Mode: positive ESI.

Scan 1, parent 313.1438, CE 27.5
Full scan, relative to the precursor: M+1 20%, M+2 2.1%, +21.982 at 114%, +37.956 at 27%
strong (>30%): 91.055 [C7H7+]
medium (5-30%): 209.081 [C11H13O4+] 149.024 [C8H5O3+] 96.965 57.071 [C4H9+]
weak (<5%): 191.071 [C11H11O3+] 123.117 109.102 97.102 95.086 [C7H11+] 85.102 [C6H13+] 83.086 81.071 [C6H9+] 71.086 [C5H11+] 69.071 59.050 [C3H7O+]
Assignment: Benzyl butyl phthalate, CCCCOC(=O)c1ccccc1C(=O)OCc1ccccc1 or a close isomer (C19H20O4, [M+H]+). Likely class: Benzene and substituted derivatives. (p = 0.90). Retention time: 956 s.
Candidates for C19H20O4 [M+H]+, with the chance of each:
  Benzyl butyl phthalate, CCCCOC(=O)c1ccccc1C(=O)OCc1ccccc1, p=0.90
  none of these, p=0.10

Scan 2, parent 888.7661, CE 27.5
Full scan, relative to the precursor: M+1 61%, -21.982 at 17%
strong (>30%): 601.520 [C39H69O4+] 591.499 [C37H67O5+] 589.483 575.504 [C37H67O4+] 271.227 [C16H31O3+] 135.117 123.117 121.102 109.102 [C8H13+] 97.102 [C7H13+] 95.086 [C7H11+] 83.086 [C6H11+] 81.071 [C6H9+] 71.086 [C5H11+] 69.071 [C5H9+] 67.055 [C5H7+]
medium (5-30%): 111.117 [C8H15+] 99.081 [C6H11O+]
Assignment: Best ion formula, uncertain: C55H102NO7+. Retention time: 957 s.

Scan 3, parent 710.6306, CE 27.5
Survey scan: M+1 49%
strong (>30%): 521.458 [C33H61O4+] 493.426 [C31H57O4+] 411.348 [C25H47O4+] 109.102 [C8H13+] 95.086 [C7H11+] 81.071 [C6H9+]
medium (5-30%): 439.379 [C27H51O4+] 265.253 [C18H33O+] 183.175 [C12H23O+] 155.143 [C10H19O+] 121.102 97.102 [C7H13+] 85.102 [C6H13+] 83.086 [C6H11+] 71.086 [C5H11+] 69.071 [C5H9+] 67.055 [C5H7+] 57.071 [C4H9+]
Assignment: triacylglycerol; TG 40:1; C43H80O6; [M+NH4]+. Retention time: 958 s.

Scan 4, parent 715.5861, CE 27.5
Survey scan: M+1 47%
strong (>30%): 715.586 [precursor]
medium (5-30%): 543.439 [C33H60NaO4+] 521.457 515.408 [C31H56NaO4+] 493.426 439.379 433.329 411.348 109.102 [C8H13+] 95.086 [C7H11+] 83.086 [C6H11+] 81.071 [C6H9+] 71.086 [C5H11+] 57.071 [C4H9+]
weak (<5%): 461.361 [C27H50NaO4+] 183.175 [C12H23O+] 97.102 [C7H13+] 85.102 [C6H13+]
Assignment: Ion C43H80NaO6+, likely [M+Na]+ of C43H80O6; structure open. Likely class: Glycerolipids. (p = 0.98). Retention time: 958 s.

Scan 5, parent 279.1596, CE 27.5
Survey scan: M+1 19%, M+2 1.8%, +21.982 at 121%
strong (>30%): 149.024 [C8H5O3+]
medium (5-30%): 209.081 [C11H13O4+] 191.071 [C11H11O3+] 167.034 [C8H7O4+] 101.060 [C5H9O2+] 95.086 [C7H11+] 87.045 [C4H7O2+] 81.071 [C6H9+] 80.949 57.071 [C4H9+]
weak (<5%): 261.222 135.117 121.102 109.102 107.086 96.963 71.086 [C5H11+] 67.055
Assignment: Ion C16H23O4+, likely [M+H]+ of C16H22O4; structure open. Likely class: Benzene and substituted derivatives. (p = 0.97). Retention time: 959 s.
Candidates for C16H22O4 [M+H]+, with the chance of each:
  2-O-pentan-2-yl 1-O-propyl benzene-1,2-dicarboxylate, CCCOC(=O)c1ccccc1C(=O)OC(C)CCC, p=0.06
  Dibutyl phthalate, CCCCOC(=O)c1ccccc1C(=O)OCCCC, p=0.04
  Diisobutyl phthalate, CC(C)COC(=O)c1ccccc1C(=O)OCC(C)C, p=0.03
  none of these, p=0.87

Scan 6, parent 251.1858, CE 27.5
strong (>30%): 101.097 [C6H13O+] 98.985 89.060 [C4H9O2+] 59.050 [C3H7O+]
medium (5-30%): 233.190 233.037 159.042 153.070 149.118 [C7H17O3+] 133.086 [C6H13O3+] 117.091 [C6H13O2+] 95.086 [C7H11+] 95.050 [C6H7O+] 83.086 [C6H11+] 81.071 [C6H9+] 80.948 57.071 [C4H9+] 57.034 [C3H5O+]
Assignment: Ion C12H27O5+, likely [M+H]+ of C12H26O5; structure open. Likely class: Organooxygen compounds. (p = 0.95). Retention time: 959 s.
Candidates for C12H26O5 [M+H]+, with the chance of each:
  Tetrapropylene glycol, CC(O)COC(C)COC(C)COC(C)CO, p=0.31
  1-[2-[2-(2-hydroxypropoxy)propoxy]propoxy]propan-2-ol, CC(O)COCC(C)OCC(C)OCC(C)O, p=0.06
  3-[3-[3-(3-hydroxypropoxy)propoxy]propoxy]propan-1-ol, OCCCOCCCOCCCOCCCO, p=0.05
  CC(O)COC(C)COCC(C)OCC(C)O, p=0.03
  none of these, p=0.55

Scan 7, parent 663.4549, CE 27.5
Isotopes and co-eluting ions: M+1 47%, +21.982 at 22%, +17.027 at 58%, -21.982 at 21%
strong (>30%): 551.330 [C34H48O4P+] 495.267 [C30H40O4P+] 439.204 [C26H32O4P+]
medium (5-30%): 611.388 607.392 [C38H56O4P+] 555.324
weak (<5%): 499.262 383.141 57.071 55.030
Assignment: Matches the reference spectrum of Tris(2,4-di-tert-butylphenyl)phosphate. Formula C42H63O4P, ion [M+H]+, structure CC(C)(C)c1ccc(OP(=O)(Oc2ccc(C(C)(C)C)cc2C(C)(C)C)Oc2ccc(C(C)(C)C)cc2C(C)(C)C)c(C(C)(C)C)c1. Class: Organic acids and derivatives / Organic phosphoric acids and derivatives. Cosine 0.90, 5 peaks. Retention time: 961 s.

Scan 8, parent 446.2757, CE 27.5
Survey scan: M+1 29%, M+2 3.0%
strong (>30%): 229.144 [C12H21O4+] 211.133 [C12H19O3+] 201.113 [C10H17O4+] 147.065 [C6H11O4+] 129.055 [C6H9O3+] 111.045 [C6H7O2+] 83.086 [C6H11+]
medium (5-30%): 429.250 [C22H37O8+] 339.181 289.202 [C15H29O5+] 283.191 [C16H27O4+] 271.191 [C15H27O4+] 183.102 [C10H15O3+] 171.102 [C9H15O3+] 141.091 [C8H13O2+] 101.060 [C5H9O2+] 71.050 [C4H7O+] 55.055 [C4H7+]
Assignment: Ion C22H40NO8+, likely [M+NH4]+ of C22H36O8; structure open. (p = 0.92). Retention time: 961 s.
Candidates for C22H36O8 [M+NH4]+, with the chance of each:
  O=C1CCCCC(=O)OCCCCOC(=O)CCCCC(=O)OCCCCCCO1 (in silico), p=0.09
  CC1(C)COC(=O)CCCCC(=O)OCC(C)(C)COC(=O)CCCCC(=O)OC1, p=0.04
  O=C1CCCCCCC(=O)OCCCCOC(=O)CCCCC(=O)OCCCCO1 (in silico), p=0.03
  none of these, p=0.84

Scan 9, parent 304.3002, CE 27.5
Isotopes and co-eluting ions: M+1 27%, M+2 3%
strong (>30%): 304.300 [precursor]
medium (5-30%): 212.238 [C14H30N+] 182.118 91.055 [C7H7+] 58.066 [C3H8N+]
weak (<5%): 164.920 111.117 [C8H15+] 107.967 96.966 96.962 82.946 69.071 [C5H9+] 59.050
Assignment: Benzododecinium, CCCCCCCCCCCC[N+](C)(C)Cc1ccccc1 or a close isomer (C21H38N, [M]+). Likely class: Benzene and substituted derivatives. (p = 0.99). Retention time: 961 s.
Candidates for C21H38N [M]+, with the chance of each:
  Benzododecinium, CCCCCCCCCCCC[N+](C)(C)Cc1ccccc1, p=0.99
  none of these, p=0.01

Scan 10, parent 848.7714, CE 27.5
strong (>30%): 577.520 [C37H69O4+] 575.505 [C37H67O4+] 549.489 [C35H65O4+] 239.095 225.043 121.102 109.102 [C8H13+] 95.086 [C7H11+] 83.086 [C6H11+] 81.071 [C6H9+] 67.055 [C5H7+]
medium (5-30%): 603.536 [C39H71O4+] 299.062 265.253 167.056 [C5H11O6+] 97.102 [C7H13+] 71.086 [C5H11+] 69.071 [C5H9+]
Assignment: Ion C53H102NO6+, likely [M+NH4]+ of C53H98O6; structure open. Likely class: Glycerolipids. (p = 0.99). Retention time: 962 s.

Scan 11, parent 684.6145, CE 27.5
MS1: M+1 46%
strong (>30%): 467.410 [C29H55O4+] 439.379 [C27H51O4+] 95.086 [C7H11+]
medium (5-30%): 211.206 [C14H27O+] 201.185 [C12H25O2+] 183.175 [C12H23O+] 135.117 133.086 123.117 109.102 [C8H13+] 97.102 [C7H13+] 85.102 [C6H13+] 83.086 [C6H11+] 81.071 [C6H9+] 71.086 [C5H11+] 69.071 [C5H9+] 67.055 [C5H7+] 57.071 [C4H9+]
Assignment: Level 3: TG 38:0 | C41H78O6 | [M+NH4]+. Sum composition; the individual chains are not resolved. Retention time: 963 s.

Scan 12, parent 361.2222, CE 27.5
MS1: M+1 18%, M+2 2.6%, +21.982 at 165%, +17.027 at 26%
strong (>30%): 185.081 [C9H13O4+] 129.019 [C5H5O4+]
medium (5-30%): 245.139 157.014 [C6H5O5+]
weak (<5%): 189.076 139.003 57.071 [C4H9+ (*CCCC)]
Assignment: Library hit: Tributyl citrate; C18H32O7; [M+H]+; CCCCOC(=O)CC(O)(CC(=O)OCCCC)C(=O)OCCCC. (Organic acids and derivatives / Carboxylic acids and derivatives). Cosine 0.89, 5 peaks. Retention time: 963 s.

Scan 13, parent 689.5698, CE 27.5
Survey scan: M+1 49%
strong (>30%): 689.570 [precursor] 489.392 [C29H54NaO4+] 467.411
medium (5-30%): 461.361 [C27H50NaO4+] 439.379 183.175 [C12H23O+] 109.102 [C8H13+] 95.086 [C7H11+] 85.102 [C6H13+] 81.071 [C6H9+] 71.086 [C5H11+] 57.071 [C4H9+]
weak (<5%): 211.206 [C14H27O+] 123.117 97.102 [C7H13+] 96.965 83.086 [C6H11+] 67.055 [C5H7+]
Assignment: Best ion formula, uncertain: C41H78NaO6+. Retention time: 963 s.

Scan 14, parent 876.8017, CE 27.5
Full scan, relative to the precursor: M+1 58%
strong (>30%): 603.536 [C39H71O4+] 577.520 [C37H69O4+] 95.086 [C7H11+] 81.071 [C6H9+]
medium (5-30%): 265.253 [C18H33O+] 247.242 [C18H31+] 149.133 [C11H17+] 135.117 123.117 121.102 111.117 [C8H15+] 109.102 [C8H13+] 97.102 [C7H13+] 85.102 [C6H13+] 83.086 [C6H11+] 71.086 [C5H11+] 69.071 [C5H9+] 67.055 [C5H7+]
Assignment: [M+NH4]+ of TG 52:2, C55H102O6 (rule-based lipid annotation). Retention time: 963 s.

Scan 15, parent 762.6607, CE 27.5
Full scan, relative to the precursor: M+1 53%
strong (>30%): 519.442 [C33H59O4+] 491.411 [C31H55O4+] 135.117 121.102 109.102 [C8H13+] 97.102 [C7H13+] 95.086 [C7H11+] 83.086 [C6H11+] 81.071 [C6H9+] 69.071 [C5H9+] 67.055 [C5H7+]
medium (5-30%): 573.489 [C37H65O4+] 465.395 [C29H53O4+] 237.222 [C16H29O+] 209.190 [C14H25O+] 123.117 107.086 [C8H11+] 57.071 [C4H9+]
Assignment: Level 3: TG 44:3 | C47H84O6 | [M+NH4]+. Only the total of carbons and double bonds is known. Retention time: 964 s.

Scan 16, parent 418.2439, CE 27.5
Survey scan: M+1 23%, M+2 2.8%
strong (>30%): 201.112 [C10H17O4+] 129.055 [C6H9O3+]
medium (5-30%): 401.218 [C20H33O8+] 255.159 183.102 [C10H15O3+] 171.102 [C9H15O3+] 147.065 [C6H11O4+] 111.044 [C6H7O2+] 101.060 [C5H9O2+] 96.963
weak (<5%): 329.160 [C16H25O7+] 311.149 261.170 189.113 135.117 89.060 80.949 55.055
Assignment: Composition C20H36NO8+; not identified further. (p = 1.00). Retention time: 964 s.

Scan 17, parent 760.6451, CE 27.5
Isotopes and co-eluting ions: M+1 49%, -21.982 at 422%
strong (>30%): 575.505 [C37H67O4+] 487.379 439.379 [C27H51O4+] 226.952 216.923 203.180 [C15H23+] 135.117 133.101 [C10H13+] 121.102 109.102 [C8H13+] 95.086 [C7H11+] 93.070 [C7H9+] 85.102 [C6H13+] 83.086 [C6H11+] 81.071 [C6H9+] 71.086 [C5H11+] 67.055 [C5H7+] 57.071 [C4H9+]
Assignment: Best ion formula, uncertain: C47H86NO6+. Retention time: 964 s.

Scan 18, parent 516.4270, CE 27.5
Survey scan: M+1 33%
strong (>30%): 355.285 [C21H39O4+] 327.253 127.112 [C8H15O+] 57.071 [C4H9+]
medium (5-30%): 226.952 205.180 [C11H25O3+] 173.154 [C10H21O2+] 158.964 155.143 [C10H19O+] 145.123 [C8H17O2+] 143.016 109.102 [C8H13+] 107.967 95.086 [C7H11+] 90.977 81.071 [C6H9+] 71.086 [C5H11+] 67.055 [C5H7+]
Assignment: Ion C29H58NO6+, likely [M+NH4]+ of C29H54O6; structure open. Likely class: Glycerolipids. (p = 0.99). Retention time: 966 s.

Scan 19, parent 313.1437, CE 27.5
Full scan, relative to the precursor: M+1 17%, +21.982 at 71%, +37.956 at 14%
strong (>30%): 149.024 [C8H5O3+] 91.055 [C7H7+]
medium (5-30%): 209.081 [C11H13O4+] 95.086 [C7H11+] 71.086 [C5H11+] 57.071 [C4H9+]
weak (<5%): 191.071 123.117 109.102 97.102 96.965 85.102 83.086 [C6H11+] 81.071 [C6H9+] 69.071 59.050
Assignment: Benzyl butyl phthalate, CCCCOC(=O)c1ccccc1C(=O)OCc1ccccc1 or a close isomer (C19H20O4, [M+H]+). Likely class: Benzene and substituted derivatives. (p = 0.91). Retention time: 966 s.
Candidates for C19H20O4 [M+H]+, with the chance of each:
  Benzyl butyl phthalate, CCCCOC(=O)c1ccccc1C(=O)OCc1ccccc1, p=0.91
  none of these, p=0.09

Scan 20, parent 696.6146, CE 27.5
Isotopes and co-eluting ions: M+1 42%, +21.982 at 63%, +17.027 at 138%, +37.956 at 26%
strong (>30%): 591.535 [C38H71O4+] 495.442 [C31H59O4+] 451.378 423.348 [C26H47O4+] 409.332 [C25H45O4+] 397.332 [C24H45O4+] 135.117 123.117 109.102 [C8H13+] 97.102 [C7H13+] 95.086 [C7H11+] 85.102 [C6H13+] 83.086 [C6H11+] 81.071 [C6H9+] 71.086 [C5H11+] 71.050 [C4H7O+] 69.071 [C5H9+] 57.071 [C4H9+]
Assignment: Lipid: TG 39:1 (C42H78O6, [M+NH4]+). Retention time: 967 s.

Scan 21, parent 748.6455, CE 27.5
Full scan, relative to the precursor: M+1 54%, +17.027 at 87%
strong (>30%): 547.473 [C35H63O4+] 503.412 [C32H55O4+] 489.395 [C31H53O4+] 453.395 [C28H53O4+] 451.379 [C28H51O4+] 135.117 123.117 121.102 109.102 [C8H13+] 107.086 [C8H11+] 97.102 [C7H13+] 95.086 [C7H11+] 83.086 [C6H11+] 81.071 [C6H9+] 71.086 [C5H11+] 69.071 [C5H9+] 67.055 [C5H7+] 57.071 [C4H9+]
Assignment: Lipid: TG 43:3 (C46H82O6, [M+NH4]+). Retention time: 967 s.

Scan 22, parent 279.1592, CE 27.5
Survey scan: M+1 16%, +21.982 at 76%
strong (>30%): 149.024 [C8H5O3+]
medium (5-30%): 209.081 [C11H13O4+] 191.071 [C11H11O3+] 167.034 [C8H7O4+] 101.060 [C5H9O2+] 95.086 [C7H11+] 81.071 [C6H9+] 80.949 71.086 [C5H11+] 57.071 [C4H9+]
weak (<5%): 121.102 109.102 107.086 93.071 87.045 [C4H7O2+] 67.055 65.912 59.050
Assignment: Ion C16H23O4+, likely [M+H]+ of C16H22O4; structure open. Likely class: Benzene and substituted derivatives. (p = 0.97). Retention time: 970 s.
Candidates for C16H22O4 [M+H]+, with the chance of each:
  2-O-pentan-2-yl 1-O-propyl benzene-1,2-dicarboxylate, CCCOC(=O)c1ccccc1C(=O)OC(C)CCC, p=0.06
  Dibutyl phthalate, CCCCOC(=O)c1ccccc1C(=O)OCCCC, p=0.04
  Diisobutyl phthalate, CC(C)COC(=O)c1ccccc1C(=O)OCC(C)C, p=0.03
  none of these, p=0.87

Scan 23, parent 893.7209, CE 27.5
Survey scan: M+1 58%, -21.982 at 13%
strong (>30%): 893.721 [precursor]
medium (5-30%): 639.497 [C39H68NaO5+] 637.480 613.481 611.465 [C37H64NaO5+] 319.225 [C18H32NaO3+] 293.209
weak (<5%): 575.504 [C35H68NaO4+] 321.240 135.117 121.102 109.102 [C8H13+] 97.102 [C7H13+] 95.086 [C7H11+] 83.086 [C6H11+] 81.071 [C6H9+] 69.071 [C5H9+] 67.055 [C5H7+]
Assignment: Best ion formula, uncertain: C55H98NaO7+. Retention time: 971 s.

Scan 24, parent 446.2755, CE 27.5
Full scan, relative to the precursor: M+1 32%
strong (>30%): 229.144 [C12H21O4+] 211.133 [C12H19O3+] 201.112 [C10H17O4+] 147.065 [C6H11O4+] 129.055 [C6H9O3+] 111.045 [C6H7O2+] 83.086 [C6H11+]
medium (5-30%): 429.249 [C22H37O8+] 283.191 [C16H27O4+] 271.191 [C15H27O4+] 189.112 [C9H17O4+] 183.102 [C10H15O3+] 171.102 [C9H15O3+] 141.091 [C8H13O2+] 101.060 [C5H9O2+] 96.963 71.050 [C4H7O+] 55.055 [C4H7+]
Assignment: Ion C22H40NO8+, likely [M+NH4]+ of C22H36O8; structure open. (p = 0.92). Retention time: 972 s.
Candidates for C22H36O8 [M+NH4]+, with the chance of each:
  O=C1CCCCC(=O)OCCCCOC(=O)CCCCC(=O)OCCCCCCO1 (in silico), p=0.09
  CC1(C)COC(=O)CCCCC(=O)OCC(C)(C)COC(=O)CCCCC(=O)OC1, p=0.04
  O=C1CCCCCCC(=O)OCCCCOC(=O)CCCCC(=O)OCCCCO1 (in silico), p=0.03
  none of these, p=0.84

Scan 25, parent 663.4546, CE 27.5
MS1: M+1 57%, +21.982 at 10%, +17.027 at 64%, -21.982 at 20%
strong (>30%): 551.330 [C34H48O4P+] 495.267 [C30H40O4P+]
medium (5-30%): 611.387 607.392 555.325 439.204 [C26H32O4P+] 383.142 [C22H24O4P+]
weak (<5%): 499.263 57.071 55.030
Assignment: Level 2: Tris(2,4-di-tert-butylphenyl)phosphate | C42H63O4P | [M+H]+ | CC(C)(C)c1cc(C(C)(C)C)ccc1OP(=O)(Oc1ccc(C(C)(C)C)cc1C(C)(C)C)Oc1ccc(C(C)(C)C)cc1C(C)(C)C. Compound class: Organic phosphoric acids and derivatives. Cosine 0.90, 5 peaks. Retention time: 972 s.

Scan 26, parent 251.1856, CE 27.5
strong (>30%): 101.097 [C6H13O+] 98.985 89.060 [C4H9O2+] 59.050 [C3H7O+]
medium (5-30%): 233.190 233.036 159.042 153.070 149.118 [C7H17O3+] 137.096 [C9H13O+] 133.086 [C6H13O3+] 117.091 [C6H13O2+] 107.071 [C4H11O3+] 95.086 [C7H11+] 95.050 [C6H7O+] 83.086 [C6H11+] 57.071 [C4H9+] 57.034 [C3H5O+]
Assignment: Ion C12H27O5+, likely [M+H]+ of C12H26O5; structure open. (p = 0.96). Retention time: 972 s.

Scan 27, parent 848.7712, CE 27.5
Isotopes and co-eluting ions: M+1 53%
strong (>30%): 577.520 [C37H69O4+] 575.505 [C37H67O4+] 549.489 [C35H65O4+] 109.102 [C8H13+] 97.102 [C7H13+] 95.086 [C7H11+] 83.086 [C6H11+] 81.071 [C6H9+] 71.086 [C5H11+] 69.071 [C5H9+] 67.055 [C5H7+]
medium (5-30%): 603.536 [C39H71O4+] 265.253 [C18H33O+] 239.095 135.117 123.117 121.102 85.102 [C6H13+]
Assignment: Composition C53H102NO6+; not identified further. Likely class: Glycerolipids. (p = 1.00). Retention time: 972 s.

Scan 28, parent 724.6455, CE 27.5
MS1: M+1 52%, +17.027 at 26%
strong (>30%): 521.457 [C33H61O4+] 507.442 [C32H59O4+] 451.343 425.364 [C26H49O4+] 109.102 [C8H13+] 95.086 [C7H11+] 83.086 [C6H11+] 81.071 [C6H9+] 69.071 [C5H9+]
medium (5-30%): 425.327 [C25H45O5+] 135.117 121.101 111.117 [C8H15+] 97.102 [C7H13+] 85.102 [C6H13+] 71.086 [C5H11+] 67.055 [C5H7+] 57.071 [C4H9+]
Assignment: Level 3: TG 41:1 | C44H82O6 | [M+NH4]+. Retention time: 973 s.

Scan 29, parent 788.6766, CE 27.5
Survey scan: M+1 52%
strong (>30%): 545.457 [C35H61O4+] 491.410 [C31H55O4+] 121.102 109.102 [C8H13+] 95.086 [C7H11+] 81.071 [C6H9+] 67.055 [C5H7+]
medium (5-30%): 599.504 517.426 [C33H57O4+] 263.237 [C18H31O+] 155.143 [C10H19O+] 135.117 123.117 97.102 [C7H13+] 93.070 [C7H9+] 83.086 [C6H11+] 71.086 [C5H11+] 69.071 [C5H9+]
Assignment: Level 3: TG 46:4 | C49H86O6 | [M+NH4]+. Retention time: 974 s.

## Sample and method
Sample origin: Homo sapiens
Acquired on: Thermo Q Exactive Orbitrap
This injection: material: adipose tissue; clinical group: healthy; extract: hexane phase (neutral lipids); chromatography: Reversed phase; Thermo Accucore C18 (150 x 2.1mm,2.6um); sample source: Abdominal WAT
Project: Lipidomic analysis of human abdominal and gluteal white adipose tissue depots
